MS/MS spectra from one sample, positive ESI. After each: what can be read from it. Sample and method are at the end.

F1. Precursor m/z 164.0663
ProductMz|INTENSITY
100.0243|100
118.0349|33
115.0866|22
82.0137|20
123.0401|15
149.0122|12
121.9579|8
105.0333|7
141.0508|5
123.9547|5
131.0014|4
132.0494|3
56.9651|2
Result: No confident match or formula. Retention 4.7 min.

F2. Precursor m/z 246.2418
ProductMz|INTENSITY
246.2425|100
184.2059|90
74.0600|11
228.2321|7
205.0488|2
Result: Ion C14H32NO2+, likely [M+H]+ of C14H31NO2; structure open. Retention 4.7 min.
Peaks: 74.0600 = C3H8NO+ | 184.2059 = C12H26N+ loss of C2H6O2 | 228.2321 = C14H30NO+ loss of H2O | 246.2425 = precursor

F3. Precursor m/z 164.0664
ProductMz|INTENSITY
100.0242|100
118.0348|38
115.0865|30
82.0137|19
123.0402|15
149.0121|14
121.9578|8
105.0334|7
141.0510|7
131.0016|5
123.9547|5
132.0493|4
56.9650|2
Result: Unknown. Retention 4.8 min.

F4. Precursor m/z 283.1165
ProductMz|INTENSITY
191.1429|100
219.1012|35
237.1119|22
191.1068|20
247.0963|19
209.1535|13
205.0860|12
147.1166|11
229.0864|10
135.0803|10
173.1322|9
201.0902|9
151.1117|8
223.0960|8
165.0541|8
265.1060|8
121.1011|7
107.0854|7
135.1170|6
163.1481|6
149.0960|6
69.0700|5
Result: Ion C14H19O6+, likely [M+H]+ of C14H18O6; structure open. Retention 4.9 min.
Peaks: 69.0700 = C5H9+ | 107.0854 = C8H11+ | 121.1011 = C9H13+ | 135.0803 = C9H11O+ | 135.1170 = C10H15+ | 147.1166 = C11H15+ | 149.0960 = C10H13O+ | 151.1117 = C10H15O+ | 165.0541 = C9H9O3+ | 191.1068 = C12H15O2+ loss of C2H4O4 | 201.0902 = C13H13O2+ loss of CH6O4 | 205.0860 = C12H13O3+ loss of C2H6O3 | 219.1012 = C13H15O3+ loss of CH2O2 + H2O | 223.0960 = C12H15O4+ loss of C2H4O2 | 229.0864 = C14H13O3+ loss of 3 H2O | 237.1119 = C13H17O4+ loss of CH2O2 | 247.0963 = C14H15O4+ loss of 2 H2O | 265.1060 = C14H17O5+ loss of H2O
Ranked candidates for C14H18O6 [M+H]+: COC1=CC(=O)C(O)=C(CCCCCCC(=O)O)C1=O 0.07 | CC1=C(CCC(C)(O)C(=O)O)C(=O)C2(C)OC2(C)C1=O 0.05 | CC1=C(C)C(=O)C2(CCC(C)(O)C(=O)O)OC2(C)C1=O 0.05 | not listed 0.83

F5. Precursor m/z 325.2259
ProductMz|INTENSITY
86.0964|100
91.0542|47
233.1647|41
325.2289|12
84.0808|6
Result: The ion is C21H29N2O+. Class: Carboxylic acids and derivatives. Retention 4.9 min.
Peaks: 84.0808 = C5H10N+ | 86.0964 = C5H12N+ | 91.0542 = C7H7+ | 233.1647 = C14H21N2O+ loss of C7H8 | 325.2289 = precursor

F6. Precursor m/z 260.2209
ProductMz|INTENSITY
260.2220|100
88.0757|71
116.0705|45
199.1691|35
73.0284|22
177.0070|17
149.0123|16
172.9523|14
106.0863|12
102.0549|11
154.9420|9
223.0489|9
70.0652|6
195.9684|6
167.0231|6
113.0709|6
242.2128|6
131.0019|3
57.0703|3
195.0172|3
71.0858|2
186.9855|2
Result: Ion C14H30NO3+, likely [M+H]+ of C14H29NO3; structure open. Retention 4.9 min.
Peaks: 57.0703 = C4H9+ | 70.0652 = C4H8N+ | 73.0284 = C3H5O2+ | 88.0757 = C4H10NO+ | 102.0549 = C4H8NO2+ | 106.0863 = C4H12NO2+ | 116.0705 = C5H10NO2+ | 199.1691 = C12H23O2+ loss of C2H7NO | 260.2220 = precursor
Ranked candidates for C14H29NO3 [M+H]+: N,N-bis(2-hydroxyethyl)decanamide, CCCCCCCCCC(=O)N(CCO)CCO 0.41 | not listed 0.59

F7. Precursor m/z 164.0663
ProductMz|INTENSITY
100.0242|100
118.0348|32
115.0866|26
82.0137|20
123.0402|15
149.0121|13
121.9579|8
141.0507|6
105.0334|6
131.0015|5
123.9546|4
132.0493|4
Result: Unknown. Retention 4.9 min.

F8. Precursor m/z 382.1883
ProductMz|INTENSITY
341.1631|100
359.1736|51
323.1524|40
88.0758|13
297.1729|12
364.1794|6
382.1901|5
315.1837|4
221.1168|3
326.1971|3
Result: No confident match or formula. Retention 5.0 min.

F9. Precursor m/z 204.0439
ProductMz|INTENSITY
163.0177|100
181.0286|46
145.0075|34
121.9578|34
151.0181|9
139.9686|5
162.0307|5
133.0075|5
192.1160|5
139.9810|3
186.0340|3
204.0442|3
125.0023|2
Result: Unassigned. Retention 5.0 min.

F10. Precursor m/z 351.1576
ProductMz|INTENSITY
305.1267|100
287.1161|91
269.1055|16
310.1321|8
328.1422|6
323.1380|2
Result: No annotation. Retention 5.1 min.

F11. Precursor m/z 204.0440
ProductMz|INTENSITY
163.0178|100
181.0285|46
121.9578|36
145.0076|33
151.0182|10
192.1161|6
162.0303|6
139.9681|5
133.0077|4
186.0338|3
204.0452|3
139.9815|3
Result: Unassigned. Retention 5.1 min.

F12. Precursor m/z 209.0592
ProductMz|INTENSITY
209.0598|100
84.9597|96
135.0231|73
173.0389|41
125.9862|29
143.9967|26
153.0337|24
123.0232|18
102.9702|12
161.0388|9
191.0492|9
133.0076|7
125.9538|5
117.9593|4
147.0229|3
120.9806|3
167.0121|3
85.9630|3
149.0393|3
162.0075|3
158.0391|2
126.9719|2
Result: Not annotated. Retention 5.1 min.

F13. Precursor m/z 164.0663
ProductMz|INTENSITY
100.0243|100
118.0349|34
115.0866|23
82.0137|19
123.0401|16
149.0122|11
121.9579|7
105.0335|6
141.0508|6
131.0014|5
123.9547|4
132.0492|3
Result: No annotation. Retention 5.2 min.

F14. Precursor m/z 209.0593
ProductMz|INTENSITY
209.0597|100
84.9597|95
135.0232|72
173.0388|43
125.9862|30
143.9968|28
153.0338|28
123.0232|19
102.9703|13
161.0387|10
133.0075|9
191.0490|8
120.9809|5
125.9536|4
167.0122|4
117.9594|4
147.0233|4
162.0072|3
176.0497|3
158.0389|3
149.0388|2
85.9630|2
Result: Not annotated. Retention 5.2 min.

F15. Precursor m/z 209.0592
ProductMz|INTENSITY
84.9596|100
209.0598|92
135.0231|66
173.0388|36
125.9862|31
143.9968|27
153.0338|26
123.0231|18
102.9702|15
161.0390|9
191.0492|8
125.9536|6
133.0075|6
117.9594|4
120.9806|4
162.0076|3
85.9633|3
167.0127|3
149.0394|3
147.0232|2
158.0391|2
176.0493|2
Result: Unassigned. Retention 5.3 min.

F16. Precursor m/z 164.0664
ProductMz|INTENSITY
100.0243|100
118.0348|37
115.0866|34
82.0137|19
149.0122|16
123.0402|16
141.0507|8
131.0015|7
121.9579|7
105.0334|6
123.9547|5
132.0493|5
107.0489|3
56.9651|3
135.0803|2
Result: Unknown. Retention 5.4 min.

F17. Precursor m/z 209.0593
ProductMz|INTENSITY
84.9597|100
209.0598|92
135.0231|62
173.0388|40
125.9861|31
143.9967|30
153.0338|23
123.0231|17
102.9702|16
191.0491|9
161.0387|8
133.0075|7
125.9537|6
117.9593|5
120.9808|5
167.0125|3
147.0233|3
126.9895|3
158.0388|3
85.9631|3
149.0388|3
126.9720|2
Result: Unknown. Retention 5.4 min.

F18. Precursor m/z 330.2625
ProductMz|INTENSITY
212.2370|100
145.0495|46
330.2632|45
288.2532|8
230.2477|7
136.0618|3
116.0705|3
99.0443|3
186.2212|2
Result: Ion C18H36NO4+, likely [M+H]+ of C18H35NO4; structure open. Retention 5.5 min.
Peaks: 145.0495 = C6H9O4+ | 212.2370 = C14H30N+ | 230.2477 = C14H32NO+ | 288.2532 = C16H34NO3+ loss of C2H2O | 330.2632 = precursor

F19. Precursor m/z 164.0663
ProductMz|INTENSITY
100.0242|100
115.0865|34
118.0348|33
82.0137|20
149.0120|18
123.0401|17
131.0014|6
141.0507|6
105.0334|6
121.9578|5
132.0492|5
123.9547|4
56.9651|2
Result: No annotation. Retention 5.5 min.

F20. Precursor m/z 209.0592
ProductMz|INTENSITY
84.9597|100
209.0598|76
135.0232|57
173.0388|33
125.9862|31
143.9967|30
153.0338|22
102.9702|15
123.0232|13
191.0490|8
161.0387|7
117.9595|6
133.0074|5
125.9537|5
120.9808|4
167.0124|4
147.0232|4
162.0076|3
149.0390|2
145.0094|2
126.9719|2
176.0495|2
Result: Unassigned. Retention 5.5 min.

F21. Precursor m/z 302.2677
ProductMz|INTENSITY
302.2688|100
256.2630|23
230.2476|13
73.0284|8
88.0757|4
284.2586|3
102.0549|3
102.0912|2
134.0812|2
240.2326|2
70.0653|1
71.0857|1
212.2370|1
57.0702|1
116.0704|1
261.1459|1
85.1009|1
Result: Ion C17H36NO3+, likely [M+H]+ of C17H35NO3; structure open. Retention 5.5 min.
Peaks: 70.0653 = C4H8N+ | 71.0857 = C5H11+ | 73.0284 = C3H5O2+ | 88.0757 = C4H10NO+ | 102.0549 = C4H8NO2+ | 102.0912 = C5H12NO+ | 134.0812 = C5H12NO3+ | 212.2370 = C14H30N+ loss of C3H6O3 | 230.2476 = C14H32NO+ loss of C3H4O2 | 240.2326 = C15H30NO+ loss of C2H6O2 | 256.2630 = C16H34NO+ loss of CH2O2 | 284.2586 = C17H34NO2+ loss of H2O | 302.2688 = precursor

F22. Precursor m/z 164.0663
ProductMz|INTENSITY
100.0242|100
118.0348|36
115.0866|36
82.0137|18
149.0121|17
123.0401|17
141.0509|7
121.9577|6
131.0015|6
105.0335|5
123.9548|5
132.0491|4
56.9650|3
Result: Unassigned. Retention 5.6 min.

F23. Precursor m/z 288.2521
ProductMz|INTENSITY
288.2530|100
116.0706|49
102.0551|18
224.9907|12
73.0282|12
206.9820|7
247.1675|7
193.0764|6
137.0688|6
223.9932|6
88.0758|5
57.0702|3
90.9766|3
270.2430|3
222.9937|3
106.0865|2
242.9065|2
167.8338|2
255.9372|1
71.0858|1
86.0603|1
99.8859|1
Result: Ion C16H34NO3+, likely [M+H]+ of C16H33NO3; structure open. Class: Carboxylic acids and derivatives. Retention 5.6 min.
Peaks: 57.0702 = C4H9+ | 73.0282 = C3H5O2+ | 88.0758 = C4H10NO+ | 102.0551 = C4H8NO2+ | 106.0865 = C4H12NO2+ | 116.0706 = C5H10NO2+ | 270.2430 = C16H32NO2+ loss of H2O | 288.2530 = precursor
Ranked candidates for C16H33NO3 [M+H]+: 2-(dodecylamino)-3-hydroxybutanoic acid, CCCCCCCCCCCCNC(C(=O)O)C(C)O 0.11 | Lauryl diethanolamide, CCCCCCCCCCCC(=O)N(CCO)CCO 0.08 | not listed 0.81

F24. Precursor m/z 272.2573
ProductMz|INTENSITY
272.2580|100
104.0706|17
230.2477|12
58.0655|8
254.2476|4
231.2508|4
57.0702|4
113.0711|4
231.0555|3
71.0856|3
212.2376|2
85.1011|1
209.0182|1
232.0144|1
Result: The ion is C16H34NO2+. Retention 5.7 min.
Peaks: 57.0702 = C4H9+ | 58.0655 = C3H8N+ | 71.0856 = C5H11+ | 85.1011 = C6H13+ | 104.0706 = C4H10NO2+ | 212.2376 = C14H30N+ loss of C2H4O2 | 230.2477 = C14H32NO+ loss of C2H2O | 254.2476 = C16H32NO+ loss of H2O | 272.2580 = precursor
Ranked candidates for C16H33NO2 [M+H]+: 2-(Dodecyldimethylammonio)acetate, CCCCCCCCCCCC[N+](C)(C)CC(=O)[O-] 0.30 | N-dodecyl-N-(2-hydroxyethyl)acetamide, CCCCCCCCCCCCN(CCO)C(C)=O 0.07 | not listed 0.63

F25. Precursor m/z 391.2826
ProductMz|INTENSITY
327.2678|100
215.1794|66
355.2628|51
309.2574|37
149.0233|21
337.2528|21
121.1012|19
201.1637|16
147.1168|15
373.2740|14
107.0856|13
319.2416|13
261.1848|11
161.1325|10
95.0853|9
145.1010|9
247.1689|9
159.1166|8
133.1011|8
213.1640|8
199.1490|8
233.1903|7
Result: 12-Ketolithocholic acid, C24H38O4, [M+H]+, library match (level 2). SMILES CC(CCC(=O)O)C1CCC2C3CCC4CC(O)CCC4(C)C3CC(=O)C12C Isomers are not excluded. Belongs to Steroids and steroid derivatives. Retention 5.7 min.
Peaks: 95.0853 = C7H11+ | 107.0856 = C8H11+ | 121.1012 = C9H13+ | 133.1011 = C10H13+ | 145.1010 = C11H13+ | 147.1168 = C11H15+ | 159.1166 = C12H15+ | 161.1325 = C12H17+ | 199.1490 = C15H19+ | 201.1637 = C15H21+ | 213.1640 = C16H21+ | 215.1794 = C16H23+ | 247.1689 = C16H23O2+ | 261.1848 = C17H25O2+ | 309.2574 = C23H33+ loss of CH6O4 | 319.2416 = C24H31+ loss of H8O4 | 327.2678 = C23H35O+ loss of CH2O2 + H2O | 337.2528 = C24H33O+ loss of 3 H2O | 355.2628 = C24H35O2+ loss of 2 H2O | 373.2740 = C24H37O3+ loss of H2O

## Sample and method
Organism: Pan troglodytes
Mass spectrometer: Q Exactive
Run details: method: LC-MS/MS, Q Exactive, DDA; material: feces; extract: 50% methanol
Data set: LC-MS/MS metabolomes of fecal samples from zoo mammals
